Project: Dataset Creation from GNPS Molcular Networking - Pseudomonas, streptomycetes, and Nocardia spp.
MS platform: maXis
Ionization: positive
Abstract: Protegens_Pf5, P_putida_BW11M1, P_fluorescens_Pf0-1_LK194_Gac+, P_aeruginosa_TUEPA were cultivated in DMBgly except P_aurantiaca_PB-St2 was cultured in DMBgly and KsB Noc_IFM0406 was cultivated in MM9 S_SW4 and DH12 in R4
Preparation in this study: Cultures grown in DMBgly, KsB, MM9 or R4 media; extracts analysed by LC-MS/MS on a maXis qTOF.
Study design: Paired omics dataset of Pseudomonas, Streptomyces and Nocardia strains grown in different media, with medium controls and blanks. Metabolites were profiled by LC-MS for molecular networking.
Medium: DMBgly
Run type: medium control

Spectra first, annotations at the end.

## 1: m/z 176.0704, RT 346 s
130.0654 100 (C9H8N+ loss of CH2O2)
158.0604 42 (C10H8NO+ loss of H2O)
131.0690 12
176.0711 7 (C10H10NO2+ (precursor))
159.0637 6
120.0807 3
148.0758 3
131.0019 3
56.9649 2
125.0192 2
132.0446 1
112.9914 1
149.0127 1
82.9799 1
## 2: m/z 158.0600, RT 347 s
130.0654 100 (C9H8N+ loss of CO)
132.0812 31
158.0604 20 (C10H8NO+ (precursor))
117.0576 14 (C8H7N+•)
115.0545 11 (C9H7+ loss of HNCO)
131.0691 11
142.0655 11
103.0547 4
118.0653 3
133.0839 3
143.0724 3
144.0691 2
82.9801 2
112.9909 2
140.0496 1
116.0519 1
56.9651 1
72.9869 1
105.0690 1
131.0024 1
85.0138 1
105.0442 1
93.0211 1
144.0814 1
106.9925 1
84.0143 1
## 3: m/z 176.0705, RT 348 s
130.0654 100 (C9H8N+ loss of CH2O2)
158.0605 41 (C10H8NO+ loss of H2O)
131.0686 11
176.0711 7 (C10H10NO2+ (precursor))
159.0637 5
148.0758 3
120.0807 3
131.0015 2
125.0194 2
56.9652 1
118.0654 1
132.0451 1
149.0131 1
82.9804 1
107.0083 1
98.9758 1
## 4: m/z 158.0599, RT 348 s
130.0654 100 (C9H8N+ loss of CO)
132.0809 19
158.0603 19 (C10H8NO+ (precursor))
131.0688 12
117.0575 10
142.0657 9
115.0544 8 (C9H7+ loss of HNCO)
144.0681 3
118.0648 3
112.9910 2
103.0545 2
143.0715 2
133.0847 2
144.0813 2
82.9803 2
116.0502 2
131.0017 2
72.9866 1
84.0154 1
105.0690 1
129.0562 1
72.9371 1
75.0095 1
105.0455 1
93.0204 1
## 5: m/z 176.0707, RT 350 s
130.0653 100 (C9H8N+ loss of CH2O2)
158.0604 42 (C10H8NO+ loss of H2O)
131.0686 11
176.0709 8 (C10H10NO2+ (precursor))
159.0636 4
120.0808 3
131.0018 2
148.0752 2
125.0193 2
56.9651 1
82.9807 1
112.9908 1
118.0657 1
132.0439 1
## 6: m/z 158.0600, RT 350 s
130.0654 100 (C9H8N+ loss of CO)
158.0604 19 (C10H8NO+ (precursor))
132.0808 13
131.0685 13
117.0576 7
142.0651 6
115.0544 6 (C9H7+ loss of HNCO)
144.0685 6
93.0203 3
103.0543 3
118.0652 3
82.9808 2
112.9912 2
86.9754 2
144.0810 2
56.9643 2
84.0152 2
131.0015 1
133.0841 1
116.0495 1
85.0138 1
72.9372 1
72.9864 1
## 7: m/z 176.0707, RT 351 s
130.0654 100 (C9H8N+ loss of CH2O2)
158.0604 43 (C10H8NO+ loss of H2O)
131.0688 10
176.0710 7 (C10H10NO2+ (precursor))
159.0634 5
131.0016 3
120.0808 3
148.0760 3
56.9649 2
125.0193 2
112.9911 2
82.9802 1
144.0812 1
107.0084 1
149.0128 1
98.9750 1
## 8: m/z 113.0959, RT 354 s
95.0857 100 (C7H11+ loss of H2O)
67.0543 52 (C5H7+ loss of C2H6O)
56.9648 26
82.9805 19
93.0699 14
113.0961 8 (C7H13O+ (precursor))
96.0894 7
91.0541 5
72.9371 4
80.0621 3
105.0445 3
68.0580 3
65.0383 3
93.0201 2
79.0543 2
60.9574 2
86.9750 2
94.0733 2
84.0154 2
70.0654 1
83.0858 1
55.0541 1
69.0702 1
97.9684 1
83.9845 1
100.9901 1
71.0494 1
## 9: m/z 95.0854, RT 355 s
67.0541 100 (C5H7+ loss of C2H4)
95.0857 52 (C7H11+ (precursor))
56.9648 25
93.0697 18
91.0545 18
82.0141 17
68.0574 16
77.0384 16
79.0541 13 (C6H7+ loss of CH4)
80.0624 10
91.0137 10
68.0496 8
71.0301 8
65.0383 7 (C5H5+ loss of C2H6)
55.0536 5 (C4H7+ loss of C3H4)
80.0502 4
78.9850 4
85.0138 3
82.9805 3
87.0047 2
57.0324 2
53.0189 2
84.0099 2
92.0577 2
62.9630 2
80.9654 2
78.0466 2
72.0272 2
## 10: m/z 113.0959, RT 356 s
95.0857 100 (C7H11+ loss of H2O)
67.0543 53 (C5H7+ loss of C2H6O)
56.9648 18
82.9808 12
93.0700 11
113.0967 9 (C7H13O+ (precursor))
96.0888 8
91.0542 3
65.0384 3
72.9372 3
69.0703 2
86.9746 2
105.0440 2
55.0539 2
68.0580 1
93.0201 1
97.0649 1
71.0487 1
56.9993 1
90.9479 1
66.0049 1
89.0391 1
73.0461 1
## 11: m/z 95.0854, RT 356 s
67.0542 100 (C5H7+ loss of C2H4)
95.0855 60 (C7H11+ (precursor))
93.0698 19
65.0386 17 (C5H5+ loss of C2H6)
82.0139 14
77.0383 12
56.9647 11
79.0537 11 (C6H7+ loss of CH4)
68.0578 8
91.0549 6
92.0592 6
80.0617 6
78.9844 6
82.9807 4
55.0537 4 (C4H7+ loss of C3H4)
91.0127 4
83.0161 3
90.9482 2
63.0216 2
72.0525 2
62.0240 1
66.9837 1
70.0433 1
56.9419 1
92.0492 1
80.9876 1
84.0118 1
81.0439 1
## 12: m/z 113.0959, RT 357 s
95.0857 100 (C7H11+ loss of H2O)
67.0542 52 (C5H7+ loss of C2H6O)
82.9804 12
56.9648 12
93.0697 11
113.0962 10 (C7H13O+ (precursor))
96.0891 8
65.0384 4
91.0546 3
80.0620 2
72.9372 2
68.0581 2
71.0493 2
100.9915 1
79.0542 1
86.9744 1
94.0738 1
## 13: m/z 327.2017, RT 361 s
89.0598 100 (C4H9O2+ (piece *CCOCCO))
133.0862 21 (C6H13O3+ (piece *CCOCCOCCO))
188.0711 19
95.0857 14 (C7H11+)
199.0815 9 (C6H15O7+ loss of C8H16O)
181.0721 9
265.0968 8
209.0600 8
120.0439 8
185.0716 7
146.0598 6
166.0502 6
113.0964 6 (C7H13O+)
177.9930 6
253.0511 5
90.0630 5
130.0651 5
238.0134 5
213.0039 4
148.0389 4
196.0603 4
126.0927 4
87.0446 4
214.9944 3
145.9642 3
215.0812 3
261.0534 3
271.0609 3
## 14: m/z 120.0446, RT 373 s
92.0494 100 (C6H6N+ loss of CO)
65.0384 90 (C5H5+ loss of C2HNO)
78.9847 39
96.9953 15
120.0451 14 (C7H6NO+ (precursor))
91.0543 9
72.0804 7
93.0531 6
82.0139 5
66.0425 5
72.9361 4
70.9577 4
56.9650 4
67.0542 3
95.0856 3
118.0644 3
110.0596 3
97.9950 2
106.0653 2
62.9819 2
85.0138 2
67.0456 2
102.0123 2
107.0737 2
67.0038 2
79.0546 2
103.0248 2
105.0713 2
## 15: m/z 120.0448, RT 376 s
65.0386 100 (C5H5+ loss of C2HNO)
92.0497 98 (C6H6N+ loss of CO)
78.9847 35
96.9953 17
120.0444 12 (C7H6NO+ (precursor))
118.0645 8
70.9577 6
91.0541 6
72.0809 6
82.0140 5
66.0415 5
72.9367 5
77.0385 4 (C6H5+ loss of HNCO)
60.9875 4
56.9649 3
79.9839 3
93.0553 3
110.0601 2
79.0549 2
103.0536 2
90.9478 2
56.9423 2
102.0124 2
99.9484 2
81.0705 2
66.0194 2
103.0243 2
93.0728 2
## 16: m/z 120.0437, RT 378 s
92.0497 100 (C6H6N+ loss of CO)
65.0386 81 (C5H5+ loss of C2HNO)
78.9848 46
96.9951 18
120.0448 12 (C7H6NO+ (precursor))
91.0541 11
72.0807 9
93.0524 6
100.0237 5
118.0648 5
82.0143 4
99.9468 3
105.0451 3
72.9378 3
67.0555 3
70.9585 3
66.0425 3
79.9837 2
79.0543 2
85.0133 2
60.9863 2
62.9822 2
80.9809 2
103.0554 2
108.0680 2
66.0335 2
77.0400 1
84.0111 1
## 17: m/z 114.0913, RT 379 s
114.0914 100 (C6H12NO+ (precursor))
86.0602 65 (C4H8NO+ loss of C2H4)
82.9804 28
56.9648 25
69.0336 16 (C4H5O+ loss of C2H7N)
79.0543 8 (C6H7+ loss of H2O + NH3)
67.0544 7 (C5H7+ loss of CH5NO)
69.0700 6 (C5H9+ loss of CH3NO)
95.0857 6
96.0806 4 (C6H10N+ loss of H2O)
72.9371 4
86.9744 4
87.0636 3
112.0767 3
68.0491 3 (C4H6N+ loss of C2H6O)
105.0447 2
70.0652 2
97.0652 2
60.9571 2
83.0861 2
98.9748 1
100.9443 1
75.0261 1
73.0465 1
90.9471 1
86.0965 1
56.9996 1
66.0057 1
## 18: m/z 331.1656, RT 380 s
331.1660 100 (C18H23N2O4+ (precursor))
285.1608 87 (C17H21N2O2+ loss of CH2O2)
188.0710 50 (C11H10NO2+ loss of C7H13NO2)
143.0817 20 (C6H11N2O2+ loss of C12H12O2)
146.0607 18 (C9H8NO+ loss of C9H15NO3)
186.0911 15 (C12H12NO+ loss of C6H11NO3)
177.9925 15
286.1642 13
130.0650 12 (C9H8N+)
217.0976 9 (C12H13N2O2+ loss of C6H10O2)
189.0752 9
144.0819 8 (C10H10N+ loss of C8H13NO4)
185.0698 8
238.0130 8
120.0444 7 (C7H6NO+)
158.0595 7 (C10H8NO+ loss of C8H15NO3)
202.0861 7 (C12H12NO2+ loss of C6H11NO2)
267.1499 6 (C17H19N2O+ loss of CH2O2 + H2O)
265.0966 5
187.0880 4 (C11H11N2O+ loss of C7H12O3)
313.1540 4
145.9665 4
132.0805 4 (C9H10N+ loss of C9H13NO4)
215.0820 4 (C12H11N2O2+ loss of C6H12O2)
231.0778 3 (C12H11N2O3+ loss of C6H12O)
239.0208 3
225.1009 3
213.1054 3
## 19: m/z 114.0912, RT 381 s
114.0916 100 (C6H12NO+ (precursor))
86.0601 85 (C4H8NO+ loss of C2H4)
56.9646 17
82.9807 17
69.0334 16 (C4H5O+ loss of C2H7N)
79.0544 7 (C6H7+ loss of H2O + NH3)
69.0698 6 (C5H9+ loss of CH3NO)
95.0858 4
68.0494 4 (C4H6N+ loss of C2H6O)
67.0547 4 (C5H7+ loss of CH5NO)
112.0759 3
72.9373 3
87.0635 3
96.0815 2
70.0650 2
93.0200 2
105.0454 2
86.9758 2
71.9287 1
84.0152 1
58.9612 1
83.9836 1
90.9467 1
93.0578 1
60.9578 1
100.9916 1
## 20: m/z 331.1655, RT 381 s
331.1661 100 (C18H23N2O4+ (precursor))
285.1603 79 (C17H21N2O2+ loss of CH2O2)
188.0709 32 (C11H10NO2+ loss of C7H13NO2)
186.0915 23 (C12H12NO+ loss of C6H11NO3)
286.1642 15
130.0654 14 (C9H8N+)
177.9926 12
146.0604 11 (C9H8NO+ loss of C9H15NO3)
143.0815 9 (C6H11N2O2+ loss of C12H12O2)
144.0821 8 (C10H10N+ loss of C8H13NO4)
185.0714 5 (C11H9N2O+ loss of C7H14O3)
267.1497 4 (C17H19N2O+ loss of CH2O2 + H2O)
238.0133 4
217.0976 3 (C12H13N2O2+ loss of C6H10O2)
125.0710 3
202.0858 3
231.0778 3
145.9669 3
189.0731 3
199.0862 3
158.0610 3
313.1539 3
227.1226 3
265.0990 3
202.1080 2
131.0016 2
187.0967 2
287.1638 2
## 21: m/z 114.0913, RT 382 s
114.0916 100 (C6H12NO+ (precursor))
86.0601 78 (C4H8NO+ loss of C2H4)
69.0336 18 (C4H5O+ loss of C2H7N)
82.9805 13
56.9648 12
79.0542 8 (C6H7+ loss of H2O + NH3)
95.0853 6
69.0702 6 (C5H9+ loss of CH3NO)
96.0814 4 (C6H10N+ loss of H2O)
67.0543 4 (C5H7+ loss of CH5NO)
112.0755 4
72.9375 3
87.0639 3
68.0498 2
83.0855 2
72.0811 2
98.9753 2
105.0448 1
86.0966 1
90.9477 1
97.0651 1
70.0646 1
91.0551 1
70.0360 1
86.9750 1
71.0499 1
83.9840 1
60.9580 1
## 22: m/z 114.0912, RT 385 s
114.0916 100 (C6H12NO+ (precursor))
86.0602 86 (C4H8NO+ loss of C2H4)
69.0334 15 (C4H5O+ loss of C2H7N)
56.9648 10
82.9805 9
79.0545 9 (C6H7+ loss of H2O + NH3)
95.0858 8
69.0698 6 (C5H9+ loss of CH3NO)
67.0542 5 (C5H7+ loss of CH5NO)
96.0809 4 (C6H10N+ loss of H2O)
68.0493 3 (C4H6N+ loss of C2H6O)
112.0758 3
87.0631 3
97.0647 2
105.0451 1
70.0648 1
93.0703 1
70.0370 1
60.9575 1

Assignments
1 (176.0704): Ion C10H10NO2+, likely [M+H]+ of C10H9NO2; structure open.
2 (158.0600): The ion is C10H8NO+.
Candidates for C10H9NO2 [M+H-H2O]+, with the chance of each: Indole-3-acetic acid, O=C(O)Cc1c[nH]c2ccccc12 (36%) | 1H-indol-3-ylmethyl formate, O=COCc1c[nH]c2ccccc12 (3%) | not listed (61%)
3 (176.0705): Ion C10H10NO2+, likely [M+H]+ of C10H9NO2; structure open.
4 (158.0599): The ion is C10H8NO+.
Candidates for C10H9NO2 [M+H-H2O]+, with the chance of each: Indole-3-acetic acid, O=C(O)Cc1c[nH]c2ccccc12 (36%) | 1H-indol-3-ylmethyl formate, O=COCc1c[nH]c2ccccc12 (3%) | not listed (61%)
5 (176.0707): Ion C10H10NO2+, likely [M+H]+ of C10H9NO2; structure open. Estimated probability 0.94.
6 (158.0600): The ion is C10H8NO+. This ion alone may not settle the call.
7 (176.0707): Ion C10H10NO2+, likely [M+H]+ of C10H9NO2; structure open. Estimated probability 0.94.
8 (113.0959): Ion C7H13O+, likely [M+H]+ of C7H12O; structure open.
9 (95.0854): The ion is C7H11+. Estimated probability 1.00.
10 (113.0959): Ion C7H13O+, likely [M+H]+ of C7H12O; structure open.
11 (95.0854): The ion is C7H11+.
12 (113.0959): The ion is C7H13O+.
13 (327.2017): Best structure, with high confidence: heptaethylene glycol, OCCOCCOCCOCCOCCOCCOCCO (C14H30O8, [M+H]+). Estimated probability 0.92.
Candidates for C14H30O8 [M+H]+, with the chance of each: heptaethylene glycol, OCCOCCOCCOCCOCCOCCOCCO (92%) | not listed (8%)
14 (120.0446): The ion is C7H6NO+.
15 (120.0448): The ion is C7H6NO+. Estimated probability 0.90.
16 (120.0437): The ion is C7H6NO+. Estimated probability 1.00.
17 (114.0913): Ion C6H12NO+, likely [M+H]+ of C6H11NO; structure open. Estimated probability 0.94.
Candidates for C6H11NO [M+H]+, with the chance of each: 1-Ethyl-2-pyrrolidinone, CCN1CCCC1=O (24%) | not listed (76%)
18 (331.1656): Ion C18H23N2O4+, likely [M+H]+ of C18H22N2O4; structure open. Likely class: Carboxylic acids and derivatives.
19 (114.0912): Ion C6H12NO+, likely [M+H]+ of C6H11NO; structure open.
Candidates for C6H11NO [M+H]+, with the chance of each: 1-Ethyl-2-pyrrolidinone, CCN1CCCC1=O (24%) | not listed (76%)
20 (331.1655): Ion C18H23N2O4+, likely [M+H]+ of C18H22N2O4; structure open. Likely class: Carboxylic acids and derivatives.
21 (114.0913): Ion C6H12NO+, likely [M+H]+ of C6H11NO; structure open. Estimated probability 0.95.
Candidates for C6H11NO [M+H]+, with the chance of each: 1-Ethyl-2-pyrrolidinone, CCN1CCCC1=O (24%) | not listed (76%)
22 (114.0912): Ion C6H12NO+, likely [M+H]+ of C6H11NO; structure open. Estimated probability 0.95.
Candidates for C6H11NO [M+H]+, with the chance of each: 1-Ethyl-2-pyrrolidinone, CCN1CCCC1=O (24%) | not listed (76%)
